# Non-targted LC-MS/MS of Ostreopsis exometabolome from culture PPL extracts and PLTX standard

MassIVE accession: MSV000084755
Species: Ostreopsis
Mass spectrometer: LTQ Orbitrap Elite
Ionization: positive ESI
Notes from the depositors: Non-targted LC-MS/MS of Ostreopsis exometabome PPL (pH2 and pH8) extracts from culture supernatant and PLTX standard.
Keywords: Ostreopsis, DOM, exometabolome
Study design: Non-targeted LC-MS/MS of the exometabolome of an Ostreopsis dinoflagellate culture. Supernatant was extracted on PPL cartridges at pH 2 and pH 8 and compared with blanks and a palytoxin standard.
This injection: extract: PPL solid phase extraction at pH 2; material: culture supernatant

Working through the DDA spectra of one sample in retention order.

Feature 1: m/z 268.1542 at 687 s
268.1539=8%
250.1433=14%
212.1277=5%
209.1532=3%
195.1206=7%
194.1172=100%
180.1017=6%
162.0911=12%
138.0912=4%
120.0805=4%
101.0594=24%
Likely formula C14H21NO4 ([M+H]+, ion C14H22NO4+). Confidence 0.99.
Assigned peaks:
  101.0594 C5H9O2+
  120.0805 C8H10N+
  138.0912 C8H12NO+
  162.0911 C10H12NO+
  180.1017 C10H14NO2+ loss of C4H8O2
  194.1172 C11H16NO2+ loss of C3H6O2
  212.1277 C11H18NO3+ loss of C3H4O
  250.1433 C14H20NO3+ loss of H2O
  268.1539 C14H22NO4+ precursor

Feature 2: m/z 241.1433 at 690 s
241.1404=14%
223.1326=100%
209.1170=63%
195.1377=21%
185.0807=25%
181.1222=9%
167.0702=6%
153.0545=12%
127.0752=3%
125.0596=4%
Likely formula C13H20O4 ([M+H]+, ion C13H21O4+). Confidence 0.96.
Assigned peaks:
  153.0545 C8H9O3+ loss of C5H12O
  167.0702 C9H11O3+ loss of C4H10O
  181.1222 C11H17O2+ loss of C2H4O2
  185.0807 C9H13O4+ loss of C4H8
  195.1377 C12H19O2+ loss of CH2O2
  209.1170 C12H17O3+ loss of CH4O
  223.1326 C13H19O3+ loss of H2O
  241.1404 C13H21O4+ precursor
Chance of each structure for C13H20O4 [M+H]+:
  COC1=C(C(=O)CC(C)C)C(=O)C(O)C1(C)C 9%
  methyl 2-hydroxy-4-oxo-6-pentylcyclohex-2-ene-1-carboxylate, CCCCCC1CC(=O)C=C(O)C1C(=O)OC 4%
  something else 87%

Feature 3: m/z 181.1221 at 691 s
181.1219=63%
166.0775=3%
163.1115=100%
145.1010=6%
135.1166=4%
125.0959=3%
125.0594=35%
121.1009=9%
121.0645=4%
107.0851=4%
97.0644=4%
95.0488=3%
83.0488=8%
The ion is C11H17O2+. May be an in-source fragment. Confidence 1.00.
Assigned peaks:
  83.0488 C5H7O+ loss of C6H10O
  121.1009 C9H13+ loss of C2H4O2
  125.0594 C7H9O2+ loss of C4H8
  135.1166 C10H15+ loss of CH2O2
  145.1010 C11H13+ loss of 2 H2O
  163.1115 C11H15O+ loss of H2O
  181.1219 C11H17O2+ precursor

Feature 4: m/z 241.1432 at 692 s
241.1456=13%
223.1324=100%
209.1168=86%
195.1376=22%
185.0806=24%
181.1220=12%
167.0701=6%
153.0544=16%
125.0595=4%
Likely formula C13H20O4 ([M+H]+, ion C13H21O4+). Confidence 0.96.
Assigned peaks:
  153.0544 C8H9O3+ loss of C5H12O
  167.0701 C9H11O3+ loss of C4H10O
  181.1220 C11H17O2+ loss of C2H4O2
  185.0806 C9H13O4+ loss of C4H8
  195.1376 C12H19O2+ loss of CH2O2
  209.1168 C12H17O3+ loss of CH4O
  223.1324 C13H19O3+ loss of H2O
  241.1456 C13H21O4+ precursor
Chance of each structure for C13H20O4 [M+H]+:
  COC1=C(C(=O)CC(C)C)C(=O)C(O)C1(C)C 9%
  methyl 2-hydroxy-4-oxo-6-pentylcyclohex-2-ene-1-carboxylate, CCCCCC1CC(=O)C=C(O)C1C(=O)OC 4%
  something else 87%

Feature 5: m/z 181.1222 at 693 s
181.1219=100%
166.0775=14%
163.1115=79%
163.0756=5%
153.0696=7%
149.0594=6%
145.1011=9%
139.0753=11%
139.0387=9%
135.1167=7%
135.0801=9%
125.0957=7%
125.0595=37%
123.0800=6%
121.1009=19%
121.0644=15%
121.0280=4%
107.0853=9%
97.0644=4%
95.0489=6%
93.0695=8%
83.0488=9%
The ion is C11H17O2+. May be an in-source fragment. Confidence 1.00.
Assigned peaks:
  83.0488 C5H7O+ loss of C6H10O
  93.0695 C7H9+ loss of C4H8O2
  95.0489 C6H7O+ loss of C5H10O
  97.0644 C6H9O+ loss of C5H8O
  107.0853 C8H11+ loss of C3H6O2
  121.0644 C8H9O+ loss of C3H8O
  121.1009 C9H13+ loss of C2H4O2
  123.0800 C8H11O+ loss of C3H6O
  125.0595 C7H9O2+ loss of C4H8
  125.0957 C8H13O+ loss of C3H4O
  135.0801 C9H11O+ loss of C2H6O
  135.1167 C10H15+ loss of CH2O2
  139.0753 C8H11O2+ loss of C3H6
  145.1011 C11H13+ loss of 2 H2O
  163.1115 C11H15O+ loss of H2O
  181.1219 C11H17O2+ precursor

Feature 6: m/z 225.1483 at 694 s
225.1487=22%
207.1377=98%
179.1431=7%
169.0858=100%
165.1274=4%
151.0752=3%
The ion is C13H21O3+. Confidence 1.00.
Assigned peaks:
  169.0858 C9H13O3+ loss of C4H8
  179.1431 C12H19O+ loss of CH2O2
  207.1377 C13H19O2+ loss of H2O
  225.1487 C13H21O3+ precursor

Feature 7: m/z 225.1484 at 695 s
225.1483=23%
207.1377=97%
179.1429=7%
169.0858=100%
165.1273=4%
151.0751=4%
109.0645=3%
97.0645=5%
Likely formula C13H20O3 ([M+H]+, ion C13H21O3+). Confidence 0.99.
Assigned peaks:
  97.0645 C6H9O+
  169.0858 C9H13O3+ loss of C4H8
  179.1429 C12H19O+ loss of CH2O2
  207.1377 C13H19O2+ loss of H2O
  225.1483 C13H21O3+ precursor

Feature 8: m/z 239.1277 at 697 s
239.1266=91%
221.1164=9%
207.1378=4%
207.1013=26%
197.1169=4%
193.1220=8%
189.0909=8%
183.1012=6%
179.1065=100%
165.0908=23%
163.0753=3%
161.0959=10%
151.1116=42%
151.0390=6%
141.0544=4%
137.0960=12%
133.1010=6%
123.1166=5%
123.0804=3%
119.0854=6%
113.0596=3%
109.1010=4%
Likely formula C13H18O4 ([M+H]+, ion C13H19O4+). Confidence 0.92.
Assigned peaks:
  119.0854 C9H11+
  123.1166 C9H15+
  133.1010 C10H13+
  137.0960 C9H13O+
  151.0390 C8H7O3+ loss of C5H12O
  151.1116 C10H15O+ loss of C3H4O3
  161.0959 C11H13O+ loss of C2H6O3
  165.0908 C10H13O2+ loss of C3H6O2
  179.1065 C11H15O2+ loss of C2H4O2
  183.1012 C10H15O3+ loss of C3H4O
  189.0909 C12H13O2+ loss of CH6O2
  193.1220 C12H17O2+ loss of CH2O2
  197.1169 C11H17O3+ loss of C2H2O
  207.1013 C12H15O3+ loss of CH4O
  221.1164 C13H17O3+ loss of H2O
  239.1266 C13H19O4+ precursor

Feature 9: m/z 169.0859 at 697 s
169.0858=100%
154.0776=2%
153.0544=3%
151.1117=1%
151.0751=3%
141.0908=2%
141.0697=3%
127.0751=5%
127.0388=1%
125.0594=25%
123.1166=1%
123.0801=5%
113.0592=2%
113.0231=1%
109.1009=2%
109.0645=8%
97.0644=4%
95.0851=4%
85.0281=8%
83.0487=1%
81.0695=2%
The ion is C9H13O3+. Confidence 1.00.
Assigned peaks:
  81.0695 C6H9+ loss of C3H4O3
  83.0487 C5H7O+ loss of C4H6O2
  85.0281 C4H5O2+ loss of C5H8O
  95.0851 C7H11+ loss of C2H2O3
  97.0644 C6H9O+ loss of C3H4O2
  109.0645 C7H9O+ loss of C2H4O2
  113.0592 C6H9O2+ loss of C3H4O
  123.0801 C8H11O+ loss of CH2O2
  125.0594 C7H9O2+ loss of C2H4O
  127.0388 C6H7O3+ loss of C3H6
  127.0751 C7H11O2+ loss of C2H2O
  141.0908 C8H13O2+ loss of CO
  151.0751 C9H11O2+ loss of H2O
  153.0544 C8H9O3+ loss of CH4
  169.0858 C9H13O3+ precursor

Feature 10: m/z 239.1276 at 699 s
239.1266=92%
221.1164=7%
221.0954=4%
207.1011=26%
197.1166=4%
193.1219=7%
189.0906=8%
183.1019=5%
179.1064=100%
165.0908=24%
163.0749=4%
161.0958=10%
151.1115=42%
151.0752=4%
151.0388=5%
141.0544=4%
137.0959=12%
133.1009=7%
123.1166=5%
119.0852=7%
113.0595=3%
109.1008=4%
The ion is C13H19O4+. Confidence 0.99.
Assigned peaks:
  109.1008 C8H13+
  119.0852 C9H11+
  123.1166 C9H15+
  133.1009 C10H13+
  137.0959 C9H13O+
  151.0388 C8H7O3+ loss of C5H12O
  151.0752 C9H11O2+ loss of C4H8O2
  151.1115 C10H15O+ loss of C3H4O3
  161.0958 C11H13O+ loss of C2H6O3
  165.0908 C10H13O2+ loss of C3H6O2
  179.1064 C11H15O2+ loss of C2H4O2
  183.1019 C10H15O3+ loss of C3H4O
  189.0906 C12H13O2+ loss of CH6O2
  193.1219 C12H17O2+ loss of CH2O2
  207.1011 C12H15O3+ loss of CH4O
  221.1164 C13H17O3+ loss of H2O
  239.1266 C13H19O4+ precursor

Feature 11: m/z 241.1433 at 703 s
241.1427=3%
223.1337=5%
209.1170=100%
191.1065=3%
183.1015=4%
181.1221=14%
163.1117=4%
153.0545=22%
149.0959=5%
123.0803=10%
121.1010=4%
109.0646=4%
Likely formula C13H20O4 ([M+H]+, ion C13H21O4+). Confidence 0.97.
Assigned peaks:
  123.0803 C8H11O+
  149.0959 C10H13O+ loss of C3H8O3
  153.0545 C8H9O3+ loss of C5H12O
  163.1117 C11H15O+ loss of C2H6O3
  181.1221 C11H17O2+ loss of C2H4O2
  183.1015 C10H15O3+ loss of C3H6O
  209.1170 C12H17O3+ loss of CH4O
  241.1427 C13H21O4+ precursor

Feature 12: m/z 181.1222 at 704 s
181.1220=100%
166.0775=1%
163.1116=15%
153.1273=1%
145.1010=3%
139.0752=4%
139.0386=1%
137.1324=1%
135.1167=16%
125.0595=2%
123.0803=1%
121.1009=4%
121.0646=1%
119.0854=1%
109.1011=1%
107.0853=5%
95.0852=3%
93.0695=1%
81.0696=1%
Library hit: Dihydroactinidiolide; C11H16O2; [M+H]+; CC1(C)CCCC2(C)OC(=O)C=C12. A positional isomer or stereoisomer could give the same spectrum. Belongs to Benzofurans.
Assigned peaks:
  81.0696 C6H9+
  93.0695 C7H9+ loss of C4H8O2
  95.0852 C7H11+ loss of C4H6O2
  107.0853 C8H11+ loss of C3H6O2
  109.1011 C8H13+ loss of C3H4O2
  119.0854 C9H11+ loss of C2H6O2
  121.1009 C9H13+ loss of C2H4O2
  123.0803 C8H11O+ loss of C3H6O
  125.0595 C7H9O2+ loss of C4H8
  135.1167 C10H15+ loss of CH2O2
  137.1324 C10H17+ loss of CO2
  139.0752 C8H11O2+ loss of C3H6
  145.1010 C11H13+ loss of 2 H2O
  153.1273 C10H17O+ loss of CO
  163.1116 C11H15O+ loss of H2O
  181.1220 C11H17O2+ precursor

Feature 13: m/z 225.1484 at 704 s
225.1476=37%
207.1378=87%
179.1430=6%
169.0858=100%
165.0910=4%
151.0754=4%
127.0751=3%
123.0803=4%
Likely formula C13H20O3 ([M+H]+, ion C13H21O3+). Confidence 0.99.
Assigned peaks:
  151.0754 C9H11O2+ loss of C4H10O
  165.0910 C10H13O2+ loss of C3H8O
  169.0858 C9H13O3+ loss of C4H8
  179.1430 C12H19O+ loss of CH2O2
  207.1378 C13H19O2+ loss of H2O
  225.1476 C13H21O3+ precursor

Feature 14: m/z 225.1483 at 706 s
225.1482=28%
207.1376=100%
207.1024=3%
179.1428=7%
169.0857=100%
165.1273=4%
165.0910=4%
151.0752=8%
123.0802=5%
Likely formula C13H20O3 ([M+H]+, ion C13H21O3+). Confidence 0.99.
Assigned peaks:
  123.0802 C8H11O+
  151.0752 C9H11O2+ loss of C4H10O
  165.0910 C10H13O2+ loss of C3H8O
  169.0857 C9H13O3+ loss of C4H8
  179.1428 C12H19O+ loss of CH2O2
  207.1376 C13H19O2+ loss of H2O
  225.1482 C13H21O3+ precursor

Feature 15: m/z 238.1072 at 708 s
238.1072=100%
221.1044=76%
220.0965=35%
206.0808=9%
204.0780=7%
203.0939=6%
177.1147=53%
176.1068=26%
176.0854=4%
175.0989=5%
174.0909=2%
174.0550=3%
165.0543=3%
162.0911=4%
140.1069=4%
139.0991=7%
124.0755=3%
Likely formula C12H15NO4 ([M+H]+, ion C12H16NO4+). Confidence 0.82.
Assigned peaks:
  140.1069 C8H14NO+ loss of C4H2O3
  162.0911 C10H12NO+ loss of C2H4O3
  176.1068 C11H14NO+ loss of CH2O3
  177.1147 C11H15NO+•
  206.0808 C11H12NO3+ loss of CH4O
  220.0965 C12H14NO3+ loss of H2O
  221.1044 C12H15NO3+•
  238.1072 C12H16NO4+ precursor

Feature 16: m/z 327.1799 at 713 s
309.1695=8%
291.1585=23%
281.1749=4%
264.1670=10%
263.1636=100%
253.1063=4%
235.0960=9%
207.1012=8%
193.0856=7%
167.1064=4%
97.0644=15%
The ion is C17H27O6+. Confidence 0.99.
Assigned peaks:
  97.0644 C6H9O+
  167.1064 C10H15O2+
  193.0856 C11H13O3+
  207.1012 C12H15O3+
  253.1063 C13H17O5+ loss of C4H10O
  263.1636 C16H23O3+ loss of CH2O2 + H2O
  281.1749 C16H25O4+ loss of CH2O2
  291.1585 C17H23O4+ loss of 2 H2O
  309.1695 C17H25O5+ loss of H2O

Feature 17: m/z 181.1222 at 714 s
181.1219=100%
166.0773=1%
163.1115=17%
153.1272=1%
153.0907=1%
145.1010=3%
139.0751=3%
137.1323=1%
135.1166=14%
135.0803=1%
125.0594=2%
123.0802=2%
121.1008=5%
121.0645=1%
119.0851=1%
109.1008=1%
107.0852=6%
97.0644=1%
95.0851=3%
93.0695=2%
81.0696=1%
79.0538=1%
C11H16O2, seen as [M+H]+. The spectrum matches Dihydroactinidiolide, CC1(C)CCCC2(C)OC(=O)C=C12 (MSI level 2). (Organoheterocyclic compounds > Benzofurans).
Assigned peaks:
  81.0696 C6H9+
  93.0695 C7H9+ loss of C4H8O2
  95.0851 C7H11+ loss of C4H6O2
  107.0852 C8H11+ loss of C3H6O2
  109.1008 C8H13+ loss of C3H4O2
  119.0851 C9H11+ loss of C2H6O2
  121.1008 C9H13+ loss of C2H4O2
  123.0802 C8H11O+ loss of C3H6O
  125.0594 C7H9O2+ loss of C4H8
  135.1166 C10H15+ loss of CH2O2
  137.1323 C10H17+ loss of CO2
  139.0751 C8H11O2+ loss of C3H6
  145.1010 C11H13+ loss of 2 H2O
  153.1272 C10H17O+ loss of CO
  163.1115 C11H15O+ loss of H2O
  181.1219 C11H17O2+ precursor

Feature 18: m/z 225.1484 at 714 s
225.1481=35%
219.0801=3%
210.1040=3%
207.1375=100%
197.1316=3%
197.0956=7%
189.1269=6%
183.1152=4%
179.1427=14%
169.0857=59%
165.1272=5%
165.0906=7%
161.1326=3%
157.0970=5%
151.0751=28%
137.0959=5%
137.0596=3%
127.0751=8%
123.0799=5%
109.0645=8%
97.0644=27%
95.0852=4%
Likely formula C13H20O3 ([M+H]+, ion C13H21O3+). Confidence 0.95.
Assigned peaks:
  97.0644 C6H9O+
  109.0645 C7H9O+
  123.0799 C8H11O+
  127.0751 C7H11O2+ loss of C6H10O
  137.0959 C9H13O+ loss of C4H8O2
  151.0751 C9H11O2+ loss of C4H10O
  165.0906 C10H13O2+ loss of C3H8O
  165.1272 C11H17O+ loss of C2H4O2
  169.0857 C9H13O3+ loss of C4H8
  179.1427 C12H19O+ loss of CH2O2
  189.1269 C13H17O+ loss of 2 H2O
  207.1375 C13H19O2+ loss of H2O
  225.1481 C13H21O3+ precursor

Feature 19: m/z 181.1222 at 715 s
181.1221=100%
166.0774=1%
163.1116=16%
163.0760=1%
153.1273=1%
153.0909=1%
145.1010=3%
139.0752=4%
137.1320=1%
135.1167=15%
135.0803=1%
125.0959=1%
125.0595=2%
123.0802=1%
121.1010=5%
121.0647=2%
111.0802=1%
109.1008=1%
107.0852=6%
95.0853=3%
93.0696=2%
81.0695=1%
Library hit: Dihydroactinidiolide; C11H16O2; [M+H]+; CC1(C)CCCC2(C)OC(=O)C=C12. (Benzofurans).
Assigned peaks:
  81.0695 C6H9+
  93.0696 C7H9+ loss of C4H8O2
  95.0853 C7H11+ loss of C4H6O2
  107.0852 C8H11+ loss of C3H6O2
  109.1008 C8H13+ loss of C3H4O2
  121.1010 C9H13+ loss of C2H4O2
  123.0802 C8H11O+ loss of C3H6O
  125.0595 C7H9O2+ loss of C4H8
  135.1167 C10H15+ loss of CH2O2
  137.1320 C10H17+ loss of CO2
  139.0752 C8H11O2+ loss of C3H6
  145.1010 C11H13+ loss of 2 H2O
  153.1273 C10H17O+ loss of CO
  163.1116 C11H15O+ loss of H2O
  181.1221 C11H17O2+ precursor

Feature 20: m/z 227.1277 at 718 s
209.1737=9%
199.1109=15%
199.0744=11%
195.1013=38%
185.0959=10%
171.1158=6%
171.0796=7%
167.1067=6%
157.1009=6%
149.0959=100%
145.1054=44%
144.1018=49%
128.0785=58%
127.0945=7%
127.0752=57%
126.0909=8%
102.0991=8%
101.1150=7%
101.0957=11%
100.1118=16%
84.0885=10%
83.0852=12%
Likely formula C12H18O4 ([M+H]+, ion C12H19O4+). Confidence 0.96.
Assigned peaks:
  83.0852 C6H11+
  101.0957 C6H13O+
  127.0752 C7H11O2+
  149.0959 C10H13O+ loss of C2H6O3
  167.1067 C10H15O2+ loss of C2H4O2
  195.1013 C11H15O3+ loss of CH4O

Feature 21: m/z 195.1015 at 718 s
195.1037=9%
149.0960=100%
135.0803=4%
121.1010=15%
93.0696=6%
The ion is C11H15O3+. Confidence 0.99.
Assigned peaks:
  93.0696 C7H9+
  121.1010 C9H13+ loss of C2H2O3
  149.0960 C10H13O+ loss of CH2O2

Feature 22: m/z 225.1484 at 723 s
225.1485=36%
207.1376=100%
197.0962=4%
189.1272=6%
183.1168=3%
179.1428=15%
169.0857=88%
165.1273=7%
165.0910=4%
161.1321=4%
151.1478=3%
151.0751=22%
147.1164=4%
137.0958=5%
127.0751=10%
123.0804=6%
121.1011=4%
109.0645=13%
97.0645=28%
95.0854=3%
Likely formula C13H20O3 ([M+H]+, ion C13H21O3+). Confidence 0.97.
Assigned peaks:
  97.0645 C6H9O+
  109.0645 C7H9O+
  121.1011 C9H13+
  123.0804 C8H11O+
  127.0751 C7H11O2+ loss of C6H10O
  137.0958 C9H13O+ loss of C4H8O2
  151.0751 C9H11O2+ loss of C4H10O
  161.1321 C12H17+ loss of CH2O2 + H2O
  165.0910 C10H13O2+ loss of C3H8O
  165.1273 C11H17O+ loss of C2H4O2
  169.0857 C9H13O3+ loss of C4H8
  179.1428 C12H19O+ loss of CH2O2
  189.1272 C13H17O+ loss of 2 H2O
  207.1376 C13H19O2+ loss of H2O
  225.1485 C13H21O3+ precursor

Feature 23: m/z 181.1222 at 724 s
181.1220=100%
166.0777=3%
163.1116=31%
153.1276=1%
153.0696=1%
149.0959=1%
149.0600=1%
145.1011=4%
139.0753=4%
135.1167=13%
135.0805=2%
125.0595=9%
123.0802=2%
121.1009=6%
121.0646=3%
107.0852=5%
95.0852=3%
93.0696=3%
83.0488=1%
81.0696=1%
C11H16O2, [M+H]+: Dihydroactinidiolide or an isomer (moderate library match). CC1(C)CCCC2(C)OC(=O)C=C12.
Assigned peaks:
  81.0696 C6H9+
  93.0696 C7H9+ loss of C4H8O2
  95.0852 C7H11+ loss of C4H6O2
  107.0852 C8H11+ loss of C3H6O2
  121.1009 C9H13+ loss of C2H4O2
  123.0802 C8H11O+ loss of C3H6O
  125.0595 C7H9O2+ loss of C4H8
  135.1167 C10H15+ loss of CH2O2
  139.0753 C8H11O2+ loss of C3H6
  145.1011 C11H13+ loss of 2 H2O
  153.1276 C10H17O+ loss of CO
  163.1116 C11H15O+ loss of H2O
  181.1220 C11H17O2+ precursor

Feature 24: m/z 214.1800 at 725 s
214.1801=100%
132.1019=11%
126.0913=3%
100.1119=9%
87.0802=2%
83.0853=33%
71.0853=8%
The ion is C12H24NO2+. Confidence 1.00.
Assigned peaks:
  71.0853 C5H11+
  83.0853 C6H11+
  87.0802 C5H11O+
  100.1119 C6H14N+
  126.0913 C7H12NO+ loss of C5H12O
  132.1019 C6H14NO2+ loss of C6H10
  214.1801 C12H24NO2+ precursor

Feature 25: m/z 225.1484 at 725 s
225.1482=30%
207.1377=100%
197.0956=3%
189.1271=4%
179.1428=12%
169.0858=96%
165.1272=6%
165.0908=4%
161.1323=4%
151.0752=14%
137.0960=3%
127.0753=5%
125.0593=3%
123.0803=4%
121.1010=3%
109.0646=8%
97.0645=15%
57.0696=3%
Likely formula C13H20O3 ([M+H]+, ion C13H21O3+). Confidence 0.98.
Assigned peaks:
  97.0645 C6H9O+
  109.0646 C7H9O+
  123.0803 C8H11O+
  127.0753 C7H11O2+ loss of C6H10O
  151.0752 C9H11O2+ loss of C4H10O
  165.1272 C11H17O+ loss of C2H4O2
  169.0858 C9H13O3+ loss of C4H8
  179.1428 C12H19O+ loss of CH2O2
  207.1377 C13H19O2+ loss of H2O
  225.1482 C13H21O3+ precursor
